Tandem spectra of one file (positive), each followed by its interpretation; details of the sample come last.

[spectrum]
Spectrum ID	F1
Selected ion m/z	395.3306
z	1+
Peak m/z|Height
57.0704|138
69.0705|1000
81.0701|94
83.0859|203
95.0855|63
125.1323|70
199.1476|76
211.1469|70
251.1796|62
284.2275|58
Ion formula C28H43O+; adduct and structure open. Elutes at 6.4 min.
Peaks:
57.0704: C4H9+
69.0705: C5H9+
81.0701: C6H9+
83.0859: C6H11+
95.0855: C7H11+
125.1323: C9H17+
251.1796: C19H23+
Possible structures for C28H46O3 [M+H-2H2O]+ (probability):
Cerevisterol, CC(C)C(C)C=CC(C)C1CCC2C3=CC(O)C4(O)CC(O)CCC4(C)C3CCC21C (30%)
ergosta-7,22-dien-2beta,3alpha,9alpha-triol, CC(C)C(C)C=CC(C)C1CCC2C3=CCC4CC(O)C(O)CC4(C)C3(O)CCC21C (4%)
other (66%)

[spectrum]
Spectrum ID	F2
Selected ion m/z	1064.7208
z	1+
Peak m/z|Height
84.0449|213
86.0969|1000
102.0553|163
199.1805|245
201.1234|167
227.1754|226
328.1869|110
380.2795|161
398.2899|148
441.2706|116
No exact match. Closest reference: Surfactin B, CC(C)CCCCCCCCC1CC(=O)NC(CCC(=O)O)C(=O)NC(CC(C)C)C(=O)NC(CC(C)C)C(=O)NC(C(C)C)C(=O)NC(CC(=O)O)C(=O)NC(CC(C)C)C(=O)NC(CC(C)C)C(=O)O1 ([M+H]+ 1022.6748), shifted by +42.0470 (+C3H6). Formula C55H97N7O13, [M+H]+. Likely change: C3H6 more (longer chain). Elutes at 6.4 min.
Peaks:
84.0449: C4H6NO+
86.0969: C5H12N+
102.0553: C4H8NO2+
199.1805: C11H23N2O+
201.1234: C9H17N2O3+
227.1754: C12H23N2O2+
328.1869: C15H26N3O5+
380.2795: C22H38NO4+

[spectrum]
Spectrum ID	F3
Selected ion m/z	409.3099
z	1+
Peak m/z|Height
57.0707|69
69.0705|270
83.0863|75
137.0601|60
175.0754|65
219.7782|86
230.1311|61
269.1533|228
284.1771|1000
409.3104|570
Ion formula C28H41O2+; adduct and structure open. Elutes at 6.4 min.
Peaks:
57.0707: C4H9+
69.0705: C5H9+
83.0863: C6H11+
137.0601: C8H9O2+
175.0754: C11H11O2+
269.1533: C18H21O2+
284.1771: C19H24O2+•
409.3104: C28H41O2+ (precursor)
Possible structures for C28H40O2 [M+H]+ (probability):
ganodesterone, CC(C)C(C)C=CC(C)C1CCC2C3=CC(=O)C4=CC(=O)CCC4(C)C3CCC21C (11%)
CC(C)C(C)C=CC(C)C1CCC2=C3C(=O)C=C4CC(=O)CCC4(C)C3CCC21C (in silico) (6%)
other (83%)

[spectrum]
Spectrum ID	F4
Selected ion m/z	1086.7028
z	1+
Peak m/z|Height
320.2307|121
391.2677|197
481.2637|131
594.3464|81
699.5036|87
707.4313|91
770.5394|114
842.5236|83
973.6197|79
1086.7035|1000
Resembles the [M+Na]+ spectrum of Surfactin B (CC(C)CCCCCCCCC1CC(=O)NC(CCC(=O)O)C(=O)NC(CC(C)C)C(=O)NC(CC(C)C)C(=O)NC(C(C)C)C(=O)NC(CC(=O)O)C(=O)NC(CC(C)C)C(=O)NC(CC(C)C)C(=O)O1, m/z 1044.6567); the precursor differs by +C3H6. That gives C55H97N7O13 ([M+Na]+). Probably C3H6 more (longer chain); the site is not known. Elutes at 6.4 min.
Peaks:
973.6197: C49H86N6NaO12+
1086.7035: C55H97N7NaO13+ (precursor)

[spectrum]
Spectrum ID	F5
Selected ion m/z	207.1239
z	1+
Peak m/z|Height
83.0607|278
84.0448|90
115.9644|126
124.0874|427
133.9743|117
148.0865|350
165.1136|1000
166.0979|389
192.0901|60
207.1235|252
Ion formula C10H15N4O+; adduct and structure open. Elutes at 6.3 min.
Peaks:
83.0607: C4H7N2+
84.0448: C4H6NO+
124.0874: C6H10N3+ loss of C4H5NO
148.0865: C8H10N3+ loss of C2H5NO
165.1136: C8H13N4+ loss of C2H2O
166.0979: C8H12N3O+ loss of C2H3N
207.1235: C10H15N4O+ (precursor)

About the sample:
Listed for the study as a whole: Botrytis cinerea, Bacillus subtilis
Mass spectrometer: Q Exactive HF
Study design: Time-course untargeted metabolomics of Botrytis cinerea monocultures and cocultures with wild-type or extracellular matrix mutant Bacillus subtilis at 6, 24 and 48 h. Cell fractions were extracted with methanol and supernatants with ethyl acetate. Botrytis was also treated with purified TasA or fengycin.
Method: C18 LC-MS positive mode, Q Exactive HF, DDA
Project: Botrytis-Bacillus - Interaction
Accession: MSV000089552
